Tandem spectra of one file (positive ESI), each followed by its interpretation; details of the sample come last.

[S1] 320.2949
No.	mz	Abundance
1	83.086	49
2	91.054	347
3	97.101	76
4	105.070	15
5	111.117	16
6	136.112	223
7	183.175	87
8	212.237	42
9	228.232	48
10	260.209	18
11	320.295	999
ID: Likely formula C21H38NO ([M]+, ion C21H38NO+). Likely class: Benzene and substituted derivatives. RT = 269 s

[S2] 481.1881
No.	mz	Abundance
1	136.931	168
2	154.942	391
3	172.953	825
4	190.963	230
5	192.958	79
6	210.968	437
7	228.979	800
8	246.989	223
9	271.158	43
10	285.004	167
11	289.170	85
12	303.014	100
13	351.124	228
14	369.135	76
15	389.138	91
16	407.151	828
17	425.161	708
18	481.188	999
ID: Unknown. RT = 269 s

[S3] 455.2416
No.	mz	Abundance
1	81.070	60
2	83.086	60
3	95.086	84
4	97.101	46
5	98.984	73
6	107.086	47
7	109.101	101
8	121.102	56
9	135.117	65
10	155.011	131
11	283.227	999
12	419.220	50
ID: Lipid LPG 14:1 (C20H39O9P, [M+H]+); chains and positions are not fixed. RT = 270 s

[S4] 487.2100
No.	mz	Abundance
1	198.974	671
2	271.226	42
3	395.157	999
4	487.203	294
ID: Unassigned. RT = 270 s

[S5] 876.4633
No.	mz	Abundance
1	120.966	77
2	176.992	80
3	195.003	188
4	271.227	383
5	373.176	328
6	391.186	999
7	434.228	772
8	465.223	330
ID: Unassigned. RT = 271 s

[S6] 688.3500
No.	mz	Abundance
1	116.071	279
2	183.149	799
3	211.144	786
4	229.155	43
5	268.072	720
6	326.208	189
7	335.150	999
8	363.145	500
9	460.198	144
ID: Unassigned. RT = 271 s

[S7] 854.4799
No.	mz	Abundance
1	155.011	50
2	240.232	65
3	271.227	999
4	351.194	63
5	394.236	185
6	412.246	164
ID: Not annotated. RT = 271 s

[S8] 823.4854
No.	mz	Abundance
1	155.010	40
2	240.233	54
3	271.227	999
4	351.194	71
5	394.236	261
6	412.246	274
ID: The ion is C36H77N2O14P2+. Likely class: Glycerophospholipids. RT = 271 s

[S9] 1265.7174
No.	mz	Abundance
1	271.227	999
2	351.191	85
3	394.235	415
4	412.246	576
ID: Unassigned. RT = 272 s

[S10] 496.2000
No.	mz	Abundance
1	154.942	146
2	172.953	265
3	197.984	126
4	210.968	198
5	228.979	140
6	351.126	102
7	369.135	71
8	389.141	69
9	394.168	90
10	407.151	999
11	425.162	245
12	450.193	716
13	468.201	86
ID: Unknown. RT = 272 s

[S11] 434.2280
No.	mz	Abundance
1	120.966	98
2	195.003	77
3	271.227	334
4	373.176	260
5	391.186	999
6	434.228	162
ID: The ion is C18H38NNaO7P+. Likely class: Glycerophospholipids. RT = 272 s

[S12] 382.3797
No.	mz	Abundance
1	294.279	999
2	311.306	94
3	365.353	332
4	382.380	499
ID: Likely formula C23H47N3O ([M+H]+, ion C23H48N3O+). Likely class: Carboximidic acids and derivatives. RT = 273 s

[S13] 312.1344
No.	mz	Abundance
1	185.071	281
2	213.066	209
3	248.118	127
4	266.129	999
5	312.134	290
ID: Likely formula C17H17N3O3 ([M+H]+, ion C17H18N3O3+). RT = 278 s.
Candidates for C17H17N3O3 [M+H]+, with the chance of each: CC(C)C(NC(=O)c1cc2c(cn1)[nH]c1ccccc12)C(=O)O, p=31%; CC(C)C(NC(=O)c1nccc2c1[nH]c1ccccc12)C(=O)O (in silico), p=9%; something else, p=60%

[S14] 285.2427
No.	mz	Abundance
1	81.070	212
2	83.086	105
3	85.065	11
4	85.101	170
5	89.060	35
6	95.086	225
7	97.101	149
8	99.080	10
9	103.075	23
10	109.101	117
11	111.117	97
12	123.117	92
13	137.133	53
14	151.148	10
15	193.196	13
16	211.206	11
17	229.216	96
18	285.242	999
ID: The ion is C17H33O3+. RT = 280 s

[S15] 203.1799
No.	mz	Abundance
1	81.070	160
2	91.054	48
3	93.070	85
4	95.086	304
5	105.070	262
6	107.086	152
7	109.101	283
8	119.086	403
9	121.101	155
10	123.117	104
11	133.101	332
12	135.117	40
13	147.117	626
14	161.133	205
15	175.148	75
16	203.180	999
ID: The ion is C15H23+. RT = 282 s

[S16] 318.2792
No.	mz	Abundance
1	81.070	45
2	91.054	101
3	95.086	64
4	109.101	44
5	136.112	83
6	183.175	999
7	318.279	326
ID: The ion is C21H36NO+. Likely class: Benzene and substituted derivatives. RT = 284 s

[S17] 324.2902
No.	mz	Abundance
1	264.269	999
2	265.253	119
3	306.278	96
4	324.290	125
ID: The ion is C20H38NO2+. RT = 286 s

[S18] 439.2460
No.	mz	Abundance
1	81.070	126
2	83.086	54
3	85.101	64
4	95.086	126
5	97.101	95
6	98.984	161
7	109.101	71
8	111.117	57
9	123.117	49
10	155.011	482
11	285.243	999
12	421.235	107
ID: The ion is C20H40O8P+. Likely class: Glycerophospholipids. RT = 286 s

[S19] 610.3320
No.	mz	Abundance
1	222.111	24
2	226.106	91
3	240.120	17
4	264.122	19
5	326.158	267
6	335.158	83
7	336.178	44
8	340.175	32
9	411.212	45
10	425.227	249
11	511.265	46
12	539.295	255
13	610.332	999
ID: No annotation. RT = 287 s

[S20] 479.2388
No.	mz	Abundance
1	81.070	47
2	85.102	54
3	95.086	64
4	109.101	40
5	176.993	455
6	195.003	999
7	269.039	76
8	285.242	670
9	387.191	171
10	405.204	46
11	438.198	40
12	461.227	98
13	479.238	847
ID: Lipid LPG 14:0 (C20H41O9P, [M+Na]+); chains and positions are not fixed. RT = 288 s

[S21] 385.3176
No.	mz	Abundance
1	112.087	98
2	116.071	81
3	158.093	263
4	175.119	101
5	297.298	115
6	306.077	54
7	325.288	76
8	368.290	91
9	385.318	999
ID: Likely formula C20H40N4O3 ([M+H]+, ion C20H41N4O3+). Likely class: Carboxylic acids and derivatives. RT = 289 s.
Candidates for C20H40N4O3 [M+H]+, with the chance of each: C14:0 N-Acyl Arginine, CCCCCCCCCCCCCC(=O)NC(CCCN=C(N)N)C(=O)O, p=21%; something else, p=79%

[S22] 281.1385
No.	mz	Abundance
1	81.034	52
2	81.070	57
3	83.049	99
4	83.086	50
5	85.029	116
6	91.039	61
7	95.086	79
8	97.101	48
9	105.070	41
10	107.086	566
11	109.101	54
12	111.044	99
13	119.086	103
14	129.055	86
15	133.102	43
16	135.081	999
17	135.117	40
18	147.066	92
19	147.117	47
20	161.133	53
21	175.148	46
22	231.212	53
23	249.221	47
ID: The ion is C15H21O5+. RT = 290 s.
Candidates for C15H22O6 [M+H-H2O]+, with the chance of each: Cc1ccc(C2OC(CO)C(O)C(C(O)CO)O2)cc1C, p=9%; Cc1ccc(C2OCC(O)C(C(O)C(O)CO)O2)c(C)c1, p=5%; something else, p=86%

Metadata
Species: Bacillus cereus
Mass spectrometer: Q Exactive
Study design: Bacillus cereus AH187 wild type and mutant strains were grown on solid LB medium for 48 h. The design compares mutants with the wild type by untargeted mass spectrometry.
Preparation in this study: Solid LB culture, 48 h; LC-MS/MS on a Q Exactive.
Sample metadata: time: 48 h; strain: AH187; medium: LB agar
Study: Baccereus
Accession: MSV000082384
